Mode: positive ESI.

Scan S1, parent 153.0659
70.9424	9
80.0500	15	C5H6N+
84.0449	8	C4H6NO+
92.0499	145	C6H6N+
95.0131	7	C5H3O2+
96.0449	7	C5H6NO+
108.0446	54	C6H6NO+
110.0351	52
110.0603	56	C6H8NO+
111.9685	10
122.0239	13	C6H4NO2+
126.0551	53	C6H8NO2+
128.0454	7
135.0551	7	C7H7N2O+
136.0142	93
136.0392	82	C7H6NO2+
153.0658	999	precursor
Call: [M+H]+ of C7H8N2O2: N1-Methyl-2-pyridone-5-carboxamide, Cn1cc(C(N)=O)ccc1=O. Class: Pyridines and derivatives. Elutes at 35 s.
Ranked candidates for C7H8N2O2 [M+H]+: 0.91 N1-Methyl-2-pyridone-5-carboxamide, Cn1cc(C(N)=O)ccc1=O; 0.05 N1-Methyl-4-pyridone-3-carboxamide, Cn1ccc(=O)c(C(N)=O)c1; 0.04 none of these

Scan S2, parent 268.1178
73.0289	95	C3H5O2+
91.0546	254	C7H7+
103.0546	160	C8H7+
105.0701	218	C8H9+
107.0492	73	C7H7O+
119.0732	109	C8H9N+•
120.0444	82	C7H6NO+
120.0810	819	C8H10N+
121.0481	116
130.0647	73	C9H8N+
132.0808	264	C9H10N+
134.0970	114	C9H12N+
144.0808	226	C10H10N+
162.0913	384	C10H12NO+
166.0863	401	C9H12NO2+
168.0811	114	C12H10N+
186.0911	93	C12H12NO+
204.1020	132	C12H14NO2+
208.0967	264	C11H14NO3+
222.1122	999	C12H16NO3+
232.0964	124
268.1172	670	precursor
Call: Likely formula C13H17NO5 ([M+H]+, ion C13H18NO5+). Class: Carboxylic acids and derivatives. Elutes at 45 s.

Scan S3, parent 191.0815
60.0450	91	C2H6NO+
80.9455	142
84.0813	134
87.0445	78	C4H7O2+
90.9037	94
105.9633	92
116.9664	389
120.0808	100	C8H10N+
131.9300	74
134.0604	129	C8H8NO+
139.9821	357
145.1045	85
146.0599	193	C9H8NO+
149.9404	137
149.9720	96
154.9689	97
162.0549	999	C9H8NO2+
167.9529	107
167.9763	521
173.0710	301	C10H9N2O+
174.0550	258	C10H8NO2+
191.0811	315	precursor
Call: Ion formula C10H11N2O2+; adduct and structure open. Elutes at 38 s.

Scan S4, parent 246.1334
73.0290	79	C3H5O2+
84.0813	50	C5H10N+
85.0289	88	C4H5O2+
86.0969	312	C5H12N+
87.0320	354
88.0398	56	C3H6NO2+
98.0968	84	C6H12N+
99.0444	81	C5H7O2+
102.0917	154	C5H12NO+
108.0447	87	C6H6NO+
126.0550	60	C6H8NO2+
128.1072	54	C7H14NO+
131.0578	305
132.0656	63	C5H10NO3+
133.0691	50
164.1069	59	C10H14NO+
182.1176	332	C10H16NO2+
190.0711	55	C7H12NO5+
200.1281	999	C10H18NO3+
218.1384	150	C10H20NO4+
228.1229	694	C11H18NO4+
246.1331	690	precursor
Call: Ion formula C11H20NO5+; adduct and structure open. Class: Carboxylic acids and derivatives. Elutes at 34 s.

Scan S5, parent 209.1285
74.0242	25	C2H4NO2+
94.0655	139	C6H8N+
95.0607	131	C5H7N2+
96.0686	107
99.0082	17
109.0761	11	C6H9N2+
118.0653	43	C8H8N+
120.0445	39	C7H6NO+
121.0761	26	C7H9N2+
122.0967	12	C8H12N+
132.0446	16	C8H6NO+
135.0917	10	C8H11N2+
136.0757	43	C8H10NO+
146.0600	98	C9H8NO+
150.0549	29	C8H8NO2+
163.0864	14	C9H11N2O+
163.1230	82	C10H15N2+
164.0705	9	C9H10NO2+
174.0549	44
192.0654	74
203.9384	11
209.1283	999	precursor
Call: Ion formula C11H17N2O2+; adduct and structure open. Elutes at 48 s.

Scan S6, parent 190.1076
60.0451	120	C2H6NO+
62.0607	81	C2H8NO+
67.0549	128	C5H7+
69.0705	302	C5H9+
76.0398	192	C2H6NO2+
84.0813	537	C5H10N+
85.0653	790	C5H9O+
102.0917	570	C5H12NO+
107.9062	147
113.9641	82
126.0914	85	C7H12NO+
126.1278	92
144.1020	999	C7H14NO2+
144.1382	265
148.0968	214	C6H14NO3+
148.9770	143
154.0862	421	C8H12NO2+
163.0946	122
166.9428	154
166.9886	131
172.0967	548	C8H14NO3+
190.1062	375	precursor
Call: Ion formula C8H16NO4+; adduct and structure open. Elutes at 40 s.

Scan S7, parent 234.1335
55.9351	82
68.0501	77	C4H6N+
71.0862	71	C5H11+
72.0450	61	C3H6NO+
72.9377	70
86.0969	305	C5H12N+
90.9481	70
96.0448	140	C5H6NO+
114.0552	115	C5H8NO2+
128.1071	296	C7H14NO+
131.9504	142
132.1020	209	C6H14NO2+
152.1069	254	C9H14NO+
170.1175	366	C9H16NO2+
173.9611	78
174.1125	154	C8H16NO3+
185.9609	78
188.1281	999	C9H18NO3+
198.1125	423	C10H16NO3+
215.9717	81
216.1231	128	C10H18NO4+
234.1333	397	precursor
Call: Likely formula C10H19NO5 ([M+H]+, ion C10H20NO5+). Class: Carboxylic acids and derivatives. Elutes at 33 s.
Ranked candidates for C10H19NO5 [M+H]+: 0.16 CC(C)CC(NCC(O)CC(=O)O)C(=O)O (in silico); 0.11 CC(C)CC(NCCC(O)C(=O)O)C(=O)O; 0.73 none of these

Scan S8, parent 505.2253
60.0451	613	C2H6NO+
72.0814	999	C4H10N+
84.0450	215	C4H6NO+
87.0557	332	C3H7N2O+
102.0553	302	C4H8NO2+
115.0505	414	C4H7N2O2+
118.0864	647	C5H12NO2+
126.0552	562	C6H8NO2+
127.0502	189	C5H7N2O2+
129.1023	581	C6H13N2O+
154.0499	258	C7H8NO3+
171.0767	240	C7H11N2O3+
172.0718	191	C6H10N3O3+
175.1075	690	C7H15N2O3+
189.0868	578	C7H13N2O4+
217.0819	403	C8H13N2O5+
271.1408	249	C11H19N4O4+
274.1032	206	C10H16N3O6+
289.1501	882
331.1245	258	C12H19N4O7+
370.1345	263
505.2246	507	precursor
Call: Likely formula C19H32N6O10 ([M+H]+, ion C19H33N6O10+). Class: Polypeptides. Elutes at 38 s.
Ranked candidates for C19H32N6O10 [M+H]+: 0.19 CC(C)C(NC(=O)CNC(=O)CNC(=O)CNC(=O)C(CCC(=O)O)NC(=O)C(N)CO)C(=O)O (in silico); 0.81 none of these

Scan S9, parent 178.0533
56.9655	38
58.0659	25
61.0113	63	C2H5S+
75.0269	999	C3H7S+
76.0399	171	C2H6NO2+
90.0377	22
91.0546	41
103.0216	81	C4H7OS+
114.0915	128	C6H12NO+
119.0163	47	C4H7O2S+
119.0493	55
132.0478	31
172.9421	31
Call: Likely formula C6H11NO3S ([M+H]+, ion C6H12NO3S+). Class: Carboxylic acids and derivatives. Elutes at 51 s.
Ranked candidates for C6H11NO3S [M+H]+: 0.20 2-(3-methylsulfanylpropanoylamino)acetic acid, CSCCC(=O)NCC(=O)O (in silico); 0.80 none of these

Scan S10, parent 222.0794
57.0342	38
85.0289	667	C4H5O2+
86.0969	28
99.0444	114	C5H7O2+
127.0389	52	C6H7O3+
131.0688	35
145.0495	999	C6H9O4+
158.0799	42
159.0635	49
176.0899	60
204.0851	29
205.0528	332	C8H13O4S+
222.0782	55	precursor
Call: Ion formula C8H16NO4S+; adduct and structure open. Elutes at 33 s.

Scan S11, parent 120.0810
56.0502	10
74.0607	15
91.0547	40	C7H7+ benzyl/tropylium
92.0500	12
93.0703	104	C7H9+
95.0495	16
97.0081	8
103.0546	416	C8H7+
120.0809	999	precursor
Call: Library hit: Phenylethanolamine; C8H11NO; [M+H-H2O]+; NCC(O)c1ccccc1. Elutes at 61 s.

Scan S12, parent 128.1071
55.0550	118	C4H7+
55.9351	21
56.0502	25
57.0455	103
58.0659	54	C3H8N+
68.0501	34
69.0705	35
70.0293	36
70.0657	58	C4H8N+
72.0450	136	C3H6NO+
82.0656	999	C5H8N+
83.0499	21
83.0860	22
84.0812	38
86.0605	143	C4H8NO+
100.0761	151	C5H10NO+
100.1124	31
110.0603	55
110.0966	41	C7H12N+
128.1070	439	precursor
Call: Ion formula C7H14NO+; adduct and structure open. Elutes at 37 s.

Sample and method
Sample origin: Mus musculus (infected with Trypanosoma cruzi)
Instrument: Q Exactive
Preparation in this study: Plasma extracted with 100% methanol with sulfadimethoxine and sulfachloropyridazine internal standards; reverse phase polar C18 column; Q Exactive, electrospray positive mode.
Run details: latitude and longitude as deposited: 35.19 N, 97.44 W; treatment: vehicle; health: acute Chagas disease; extract: methanol (100%); material: blood plasma; method: polar C18, positive mode, Q Exactive
Project: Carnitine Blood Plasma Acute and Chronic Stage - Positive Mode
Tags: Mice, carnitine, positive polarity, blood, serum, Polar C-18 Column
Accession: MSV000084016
